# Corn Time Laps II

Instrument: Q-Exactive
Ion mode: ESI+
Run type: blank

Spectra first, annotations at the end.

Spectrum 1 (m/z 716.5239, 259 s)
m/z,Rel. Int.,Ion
575.5031,100,C37H67O4+
81.0699,14,C6H9+
95.0854,13,C7H11+
109.1011,5,C8H13+
83.0854,5,C6H11+
123.1162,4,
161.1317,3,
85.1013,3,
95.1209,3,
193.9361,3,
385.7593,2,
220.8242,2,
135.1167,2,
Spectrum 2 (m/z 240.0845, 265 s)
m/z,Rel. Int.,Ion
172.0969,100,C8H14NO3+
87.0441,72,C4H7O2+
158.0813,32,C7H12NO3+
240.0844,14,C9H15NNaO5+ (precursor)
180.0636,5,C7H11NNaO3+
86.0601,2,
152.0317,1,
195.1227,1,
236.7455,1,
Spectrum 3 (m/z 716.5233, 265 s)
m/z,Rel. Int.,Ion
575.5027,100,C37H67O4+
81.0701,18,C6H9+
95.0858,18,C7H11+
109.1012,5,C8H13+
83.0856,5,C6H11+
85.1012,4,C6H13+
123.1169,4,C9H15+
97.1008,3,
575.4129,3,
93.0696,3,
496.5039,3,
522.4260,3,
228.8777,3,
107.0854,3,
232.0955,3,
533.9011,2,
553.0546,2,
167.8490,2,
162.0352,2,
Spectrum 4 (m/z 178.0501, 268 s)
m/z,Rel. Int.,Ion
150.0550,100,C8H8NO2+
178.0498,32,C9H8NO3+ (precursor)
119.0492,16,C8H7O+
135.0313,10,
95.0491,9,C6H7O+
122.0600,8,C7H8NO+
91.0541,5,C7H7+
141.0539,3,
88.0216,1,
Spectrum 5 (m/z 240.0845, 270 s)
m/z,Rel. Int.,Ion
172.0969,100,C8H14NO3+
87.0441,64,C4H7O2+
158.0813,31,C7H12NO3+
240.0843,17,C9H15NNaO5+ (precursor)
91.0541,10,C7H7+
86.0601,4,
180.0634,3,
112.0758,1,
Spectrum 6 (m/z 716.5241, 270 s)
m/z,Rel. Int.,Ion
575.5033,100,C37H67O4+
81.0701,25,C6H9+
95.0857,22,C7H11+
123.1168,6,C9H15+
97.1012,6,C7H13+
109.1008,6,C8H13+
83.0855,5,C6H11+
93.0702,4,C7H9+
480.9434,4,
85.1013,4,
90.1145,3,
119.0848,3,
491.4547,3,
85.0249,3,
Spectrum 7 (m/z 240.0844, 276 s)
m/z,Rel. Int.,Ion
172.0968,100,C8H14NO3+
87.0441,75,C4H7O2+
158.0813,26,C7H12NO3+
240.0844,16,C9H15NNaO5+ (precursor)
86.0600,4,
180.0635,3,
152.0322,1,
Spectrum 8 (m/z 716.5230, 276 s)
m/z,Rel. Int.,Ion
575.5037,100,C37H67O4+
95.0855,27,C7H11+
81.0699,21,C6H9+
109.1014,4,C8H13+
79.0544,4,
85.1011,4,
83.0858,4,
376.9836,3,
542.1053,3,
263.2375,3,
398.9334,3,
306.2758,3,
353.6727,3,
587.9280,3,
92.0040,3,
97.1011,3,
79.9600,3,
96.0924,2,
Spectrum 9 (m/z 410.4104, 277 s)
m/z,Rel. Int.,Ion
322.3099,100,C21H40NO+
393.3839,44,C25H49N2O+
410.4109,38,C25H52N3O+ (precursor)
261.0983,4,
300.9930,4,
85.8804,3,
Spectrum 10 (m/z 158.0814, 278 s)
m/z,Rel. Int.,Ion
158.0814,100,C7H12NO3+ (precursor)
87.0441,98,C4H7O2+
86.0601,35,C4H8NO+
102.0912,24,C5H12NO+
125.0025,19,
112.0761,14,C6H10NO+
106.9921,8,
97.0073,4,
98.0965,3,
133.9161,2,
Spectrum 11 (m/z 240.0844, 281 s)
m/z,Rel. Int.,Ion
172.0969,100,C8H14NO3+
87.0441,79,C4H7O2+
158.0812,31,C7H12NO3+
240.0844,15,C9H15NNaO5+ (precursor)
86.0598,3,
180.0635,3,
152.0306,1,
158.1540,1,
Spectrum 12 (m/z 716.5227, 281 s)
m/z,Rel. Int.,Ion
575.5042,100,C37H67O4+
95.0854,21,C7H11+
81.0701,13,C6H9+
109.1012,10,C8H13+
123.1168,4,C9H15+
93.0699,4,C7H9+
83.0857,4,
85.1013,4,
97.1014,3,
447.3495,3,
643.7099,3,
353.1819,3,
79.0543,2,
118.8674,2,
137.1316,2,
183.8349,2,
Spectrum 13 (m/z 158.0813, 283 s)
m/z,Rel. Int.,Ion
158.0813,100,C7H12NO3+ (precursor)
87.0441,89,C4H7O2+
86.0602,31,C4H8NO+
102.0913,20,C5H12NO+
125.0030,10,
112.0758,10,C6H10NO+
97.0078,6,
106.9920,6,
98.0963,2,
89.9313,1,
Spectrum 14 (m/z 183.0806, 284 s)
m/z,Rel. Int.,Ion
105.0335,100,C7H5O+ benzoyl
183.0804,21,C13H11O+ (precursor)
113.9636,10,
95.0491,4,C6H7O+
131.9742,4,
159.9693,2,
141.9585,2,
Spectrum 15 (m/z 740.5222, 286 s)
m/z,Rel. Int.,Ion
599.5027,100,C39H67O4+
81.0699,36,C6H9+
306.2795,29,C20H36NO+
95.0852,29,C7H11+
121.1006,9,C9H13+
387.8983,9,
285.0135,7,
191.9558,7,
432.0518,7,
302.2264,7,
Spectrum 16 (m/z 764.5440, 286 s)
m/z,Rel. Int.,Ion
575.5020,100,C37H67O4+
81.0698,12,C6H9+
95.0855,10,C7H11+
756.1388,5,
Spectrum 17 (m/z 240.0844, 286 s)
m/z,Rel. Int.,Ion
172.0968,100,C8H14NO3+
87.0441,72,C4H7O2+
158.0813,26,C7H12NO3+
240.0840,14,C9H15NNaO5+ (precursor)
86.0600,4,C4H8NO+
180.0629,1,
Spectrum 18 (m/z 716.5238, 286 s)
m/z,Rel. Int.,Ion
575.5035,100,C37H67O4+
95.0855,25,C7H11+
81.0700,20,C6H9+
109.1009,11,C8H13+
83.0856,8,C6H11+
97.1014,6,C7H13+
85.1012,3,
575.4124,3,
123.1167,3,
306.2794,3,
93.0699,3,
107.0855,2,
288.8647,2,
133.1012,2,
263.2364,2,
432.4339,2,
79.0542,2,
550.7858,2,
470.9677,2,
545.1647,2,
186.1689,2,
77.0239,2,
632.2748,2,

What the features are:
1 (716.5239): [M+H]+ of PE 34:2, C39H74NO8P (rule-based lipid annotation). Sum composition; the individual chains are not resolved.
2 (240.0845): Ion C9H15NNaO5+, likely [M+Na]+ of C9H15NO5; structure open. Class: Carboxylic acids and derivatives. Another ion of the same compound would help confirm this.
3 (716.5233): PE 34:2, C39H74NO8P, [M+H]+; phosphatidylethanolamine by its class-specific fragments.
4 (178.0501): The ion is C9H8NO3+. Confidence 1.00.
5 (240.0845): Ion C9H15NNaO5+, likely [M+Na]+ of C9H15NO5; structure open. Class: Carboxylic acids and derivatives. Another ion of the same compound would help confirm this. Confidence 0.92.
6 (716.5241): [M+H]+ of PE 34:2, C39H74NO8P (rule-based lipid annotation). Only the total of carbons and double bonds is known.
7 (240.0844): Ion C9H15NNaO5+, likely [M+Na]+ of C9H15NO5; structure open. Class: Carboxylic acids and derivatives. Another ion of the same compound would help confirm this. Confidence 0.92.
8 (716.5230): phosphatidylethanolamine; PE 34:2; C39H74NO8P; [M+H]+. Only the total of carbons and double bonds is known.
9 (410.4104): Ion C25H52N3O+, likely [M+H]+ of C25H51N3O; structure open. Class: Carboximidic acids and derivatives.
Structure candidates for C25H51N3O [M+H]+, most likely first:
  0.24 N-[3-[3-aminopropyl(methyl)amino]propyl]octadec-9-enamide, CCCCCCCCC=CCCCCCCCC(=O)NCCCN(C)CCCN
  0.76 something else
10 (158.0814): Ion formula probably C7H12NO3+.
11 (240.0844): Ion C9H15NNaO5+, likely [M+Na]+ of C9H15NO5; structure open. Class: Carboxylic acids and derivatives. Another ion of the same compound would help confirm this. Confidence 0.92.
12 (716.5227): phosphatidylethanolamine; PE 34:2; C39H74NO8P; [M+H]+.
13 (158.0813): Ion formula probably C7H12NO3+.
14 (183.0806): C13H10O, seen as [M+H]+; assigned to Benzophenone, O=C(c1ccccc1)c1ccccc1. Class: Benzene and substituted derivatives. Confidence 0.94.
Structure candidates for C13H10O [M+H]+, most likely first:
  0.94 Benzophenone, O=C(c1ccccc1)c1ccccc1
  0.06 something else
15 (740.5222): PE 36:4, C41H74NO8P, [M+H]+; phosphatidylethanolamine by its class-specific fragments.
16 (764.5440): Ion C40H79NO10P+, likely [M+NH4]+ of C40H75O10P; structure open. Class: Glycerophospholipids.
17 (240.0844): Ion C9H15NNaO5+, likely [M+Na]+ of C9H15NO5; structure open. Class: Carboxylic acids and derivatives. Another ion of the same compound would help confirm this.
18 (716.5238): PE 34:2, C39H74NO8P, [M+H]+; phosphatidylethanolamine by its class-specific fragments. Sum composition; the individual chains are not resolved.
